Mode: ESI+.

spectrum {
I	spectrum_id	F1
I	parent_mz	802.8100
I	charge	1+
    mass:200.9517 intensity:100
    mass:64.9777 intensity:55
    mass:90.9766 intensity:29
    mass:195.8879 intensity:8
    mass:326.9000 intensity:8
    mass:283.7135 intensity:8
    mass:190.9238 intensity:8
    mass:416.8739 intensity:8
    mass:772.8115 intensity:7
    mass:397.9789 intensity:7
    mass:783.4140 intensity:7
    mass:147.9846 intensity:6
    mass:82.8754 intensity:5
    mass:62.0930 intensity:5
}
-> Not annotated. RT 5.9 min.

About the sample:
Mass spectrometer: Q Exactive
Run type: blank
Title: ONR Primary - Rat - fecal
